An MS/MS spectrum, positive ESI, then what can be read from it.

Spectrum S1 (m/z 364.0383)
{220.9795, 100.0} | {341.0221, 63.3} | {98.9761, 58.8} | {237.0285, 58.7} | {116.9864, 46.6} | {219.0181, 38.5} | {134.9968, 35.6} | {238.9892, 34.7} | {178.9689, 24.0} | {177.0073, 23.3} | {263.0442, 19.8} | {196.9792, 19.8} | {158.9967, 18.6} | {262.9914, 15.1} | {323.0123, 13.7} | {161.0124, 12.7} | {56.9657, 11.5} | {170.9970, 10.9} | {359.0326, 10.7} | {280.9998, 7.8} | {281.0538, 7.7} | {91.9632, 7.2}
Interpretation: No annotation. Retention time: 1.5 min.

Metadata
Organism or sample type: Solanum tuberosum
Acquired on: Orbitrap
Material: tuber skin (periderm)
Extract: methanol with 1% acetic acid
